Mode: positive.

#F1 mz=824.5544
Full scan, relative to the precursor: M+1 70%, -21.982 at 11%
{"msms": [[60.9681,55],[86.0971,165,"C5H12N+"],[89.9204,61],[92.1007,216],[92.1069,88],[111.0169,55],[162.9557,230,"C2H5KO4P+"],[184.0732,1000],[273.0912,64],[340.9011,57],[761.0553,67]]}
[M+K]+ of PC 36:2, C44H84NO8P. Another ion of the same compound would help confirm this. Retention time: 3.1 min. Energy setting: 30.

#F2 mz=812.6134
{"msms": [[86.0970,84,"C5H12N+"],[125.0000,36],[184.0732,1000,"C5H15NO4P+"],[185.0767,116]]}
[M+H]+ of PC 38:3, C46H86NO8P. Retention time: 3.1 min. Energy setting: 30.

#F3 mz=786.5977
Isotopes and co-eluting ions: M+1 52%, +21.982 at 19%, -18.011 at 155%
{"msms": [[86.0970,84,"C5H12N+"],[124.9999,34],[184.0732,1000,"C5H15NO4P+"]]}
Ion formula C44H85NO8P+; adduct and structure open. Likely class: Glycerophospholipids. Retention time: 3.0 min. Energy setting: 30.

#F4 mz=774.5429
{"msms": [[67.0551,328,"C5H7+"],[69.0707,167,"C5H9+"],[79.0548,343,"C6H7+"],[81.0706,292,"C6H9+"],[83.0861,109,"C6H11+"],[91.0548,319,"C7H7+"],[92.1012,81],[93.0704,369,"C7H9+"],[95.0859,313,"C7H11+"],[97.0653,89,"C6H9O+"],[105.0702,196,"C8H9+"],[107.0860,175,"C8H11+"],[109.1015,128,"C8H13+"],[117.0703,111,"C9H9+"],[119.0855,168,"C9H11+"],[121.1012,138,"C9H13+"],[131.0858,169,"C10H11+"],[133.1016,176,"C10H13+"],[135.1168,82,"C10H15+"],[145.1013,131,"C11H13+"],[147.1168,87,"C11H15+"],[159.1168,79,"C12H15+"],[184.0732,1000,"C5H15NO4P+"],[185.0769,216],[186.0774,96],[292.2996,195],[385.2739,841],[390.2769,296,"C20H41NO4P+"]]}
Ion formula C45H77NO7P+; adduct and structure open. Likely class: Glycerophospholipids. Retention time: 3.0 min. Energy setting: 30.

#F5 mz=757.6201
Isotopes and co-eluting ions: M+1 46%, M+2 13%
{"msms": [[86.0971,74,"C5H12N+"],[92.1015,20],[124.9999,30],[184.0732,1000,"C5H15NO4P+"]]}
Fragments are those of a sphingomyelin. Mass fits SM 38:2;O2, C43H85N2O6P, as [M+H]+. Retention time: 3.0 min. Energy setting: 30.

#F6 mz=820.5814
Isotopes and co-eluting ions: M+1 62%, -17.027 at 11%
{"msms": [[86.0970,110,"C5H12N+"],[92.1045,134],[124.9999,49,"C2H6O4P+"],[184.0732,1000,"C5H15NO4P+"],[653.2165,25]]}
Ion formula C47H83NO8P+; adduct and structure open. Likely class: Glycerophospholipids. Retention time: 3.0 min. Energy setting: 30.

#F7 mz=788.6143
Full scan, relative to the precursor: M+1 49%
{"msms": [[86.0970,85,"C5H12N+"],[125.0001,34],[184.0732,1000,"C5H15NO4P+"]]}
Fragments are those of a phosphatidylcholine. Mass fits PC 36:1, C44H86NO8P, as [M+H]+. Only the total of carbons and double bonds is known. Retention time: 3.2 min. Energy setting: 30.

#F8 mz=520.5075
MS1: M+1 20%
{"msms": [[59.0611,349],[92.1003,340],[92.1064,193],[158.9193,138],[183.0671,127],[242.2733,154],[260.9074,132],[264.2685,1000,"C18H34N+"],[282.2780,176],[462.3918,130],[485.1537,180]]}
[M+H-H2O]+ of Cer 18:1;O2/16:0, C34H67NO3 (rule-based lipid annotation). Retention time: 3.1 min. Energy setting: 30.

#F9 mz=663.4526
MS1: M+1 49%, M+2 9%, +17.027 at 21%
{"msms": [[55.0293,58],[57.0702,59],[327.0778,44],[383.1399,184],[439.2027,510],[495.2654,1000,"C30H40O4P+"],[551.3281,461,"C34H48O4P+"],[607.3906,121,"C38H56O4P+ (loss of C4H8)"]]}
C42H63O4P, seen as [M+H]+. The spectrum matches Tris(2,4-di-tert-butylphenyl)phosphate, c1(C(C)(C)C)cc(C(C)(C)C)ccc1OP(=O)(Oc1ccc(C(C)(C)C)cc1C(C)(C)C)Oc1ccc(C(C)(C)C)cc1C(C)(C)C (MSI level 2). Belongs to Organic acids and derivatives > Organic phosphoric acids and derivatives. Retention time: 3.1 min. Energy setting: 30.

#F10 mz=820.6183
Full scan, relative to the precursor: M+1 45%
{"msms": [[86.0970,84,"C5H12N+"],[92.1006,26],[92.1068,20],[124.9998,49,"C2H6O4P+"],[184.0732,1000,"C5H15NO4P+"]]}
ether phosphatidylcholine; PC O-40:6; C48H86NO7P; [M+H]+. Retention time: 3.1 min. Energy setting: 30.

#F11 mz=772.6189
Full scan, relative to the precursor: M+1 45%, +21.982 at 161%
{"msms": [[86.0970,81,"C5H12N+"],[125.0000,34],[184.0732,1000,"C5H15NO4P+"]]}
[M+H]+ of PC O-36:2, C44H86NO7P (rule-based lipid annotation). Only the total of carbons and double bonds is known. Retention time: 3.1 min. Energy setting: 30.

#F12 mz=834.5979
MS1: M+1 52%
{"msms": [[86.0970,89,"C5H12N+"],[125.0000,39],[184.0732,1000,"C5H15NO4P+"]]}
[M+H]+ of PC 40:6, C48H84NO8P (rule-based lipid annotation). Retention time: 3.0 min. Energy setting: 30.

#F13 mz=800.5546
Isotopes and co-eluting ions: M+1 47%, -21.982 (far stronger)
{"msms": [[75.9340,28],[86.0971,77,"C5H12N+"],[92.1018,74],[92.1069,33],[120.9662,106],[164.0080,121,"C2H8NNaO4P+"],[184.0731,1000],[185.0768,83],[659.5398,40],[713.1673,32],[757.5040,62]]}
Ion formula C45H80NNaO7P+; adduct and structure open. Another ion of the same compound would help confirm this. Retention time: 3.1 min. Energy setting: 30.

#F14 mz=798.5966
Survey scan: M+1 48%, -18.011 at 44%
{"msms": [[86.0970,131,"C5H12N+"],[92.1021,32],[124.9998,29],[162.9556,81],[184.0733,1000,"C5H15NO4P+"]]}
Ion formula C45H85NO8P+; adduct and structure open. Retention time: 3.0 min. Energy setting: 30.

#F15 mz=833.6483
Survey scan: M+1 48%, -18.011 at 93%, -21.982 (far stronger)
{"msms": [[86.0970,294,"C5H12N+"],[92.1035,151],[109.1131,48],[146.9819,181,"C2H5NaO4P+"],[523.5215,60],[610.5781,58],[650.5830,1000],[774.5762,452]]}
Likely formula C47H91N2O6P ([M+Na]+, ion C47H91N2NaO6P+). Likely class: Sphingolipids. Retention time: 3.1 min. Energy setting: 30.

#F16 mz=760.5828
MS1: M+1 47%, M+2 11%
{"msms": [[86.0971,87,"C5H12N+"],[125.0001,31],[184.0732,1000,"C5H15NO4P+"]]}
Likely formula C42H82NO8P ([M+H]+, ion C42H83NO8P+). Retention time: 3.1 min. Energy setting: 30.

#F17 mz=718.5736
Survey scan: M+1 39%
{"msms": [[86.0970,88,"C5H12N+"],[92.1052,24],[124.9998,30],[184.0732,1000,"C5H15NO4P+"],[577.5100,61]]}
ether phosphatidylcholine; PC O-32:1; C40H80NO7P; [M+H]+. Retention time: 3.0 min. Energy setting: 30.

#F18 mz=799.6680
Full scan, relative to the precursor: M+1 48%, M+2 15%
{"msms": [[86.0970,77,"C5H12N+"],[92.1022,25],[125.0000,36],[184.0732,1000,"C5H15NO4P+"]]}
[M+H]+ of SM 41:2;O2, C46H91N2O6P (rule-based lipid annotation). Retention time: 3.2 min. Energy setting: 30.

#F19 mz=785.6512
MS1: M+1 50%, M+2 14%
{"msms": [[86.0970,84,"C5H12N+"],[124.9999,37],[184.0732,1000,"C5H15NO4P+"]]}
SM 40:2;O2, C45H89N2O6P, [M+H]+; sphingomyelin by its class-specific fragments. Retention time: 3.1 min. Energy setting: 30.

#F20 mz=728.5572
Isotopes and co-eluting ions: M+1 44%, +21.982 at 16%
{"msms": [[55.0550,67,"C4H7+"],[57.0344,44,"C3H5O+"],[57.0707,29],[67.0550,91,"C5H7+"],[69.0341,36],[69.0707,149,"C5H9+"],[71.0861,42,"C5H11+"],[79.0550,36],[81.0705,149,"C6H9+"],[83.0861,154,"C6H11+"],[92.1027,83],[93.0703,61,"C7H9+"],[95.0860,200,"C7H11+"],[97.0651,37],[97.1017,81,"C7H13+"],[107.0859,42,"C8H11+"],[109.1015,106,"C8H13+"],[111.1172,42,"C8H15+"],[121.1014,134,"C9H13+"],[123.1170,35],[135.1169,77,"C10H15+"],[149.1324,55,"C11H17+"],[247.2426,25],[265.2542,26],[292.2994,97],[337.2734,74,"C21H37O3+"],[339.2892,1000,"C21H39O3+"],[390.2750,197]]}
Ion formula C41H79NO7P+; adduct and structure open. Likely class: Glycerophospholipids. Retention time: 3.1 min. Energy setting: 30.

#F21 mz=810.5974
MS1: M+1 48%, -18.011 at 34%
{"msms": [[86.0970,92,"C5H12N+"],[124.9999,34],[184.0732,1000,"C5H15NO4P+"]]}
Likely formula C46H84NO8P ([M+H]+, ion C46H85NO8P+). Likely class: Glycerophospholipids. Retention time: 3.0 min. Energy setting: 30.

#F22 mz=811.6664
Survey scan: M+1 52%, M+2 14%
{"msms": [[86.0970,86,"C5H12N+"],[124.9999,38],[184.0732,1000,"C5H15NO4P+"]]}
sphingomyelin; SM 42:3;O2; C47H91N2O6P; [M+H]+. Sum composition; the individual chains are not resolved. Retention time: 3.1 min. Energy setting: 30.

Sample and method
Organism: Homo sapiens
MS platform: Thermo Q Exactive Orbitrap
Extract: MeOH:MeCN:H2O (5:3:2)
Material: cultured CD34+-derived reticulocytes
Method: lipidomics, positive mode
Data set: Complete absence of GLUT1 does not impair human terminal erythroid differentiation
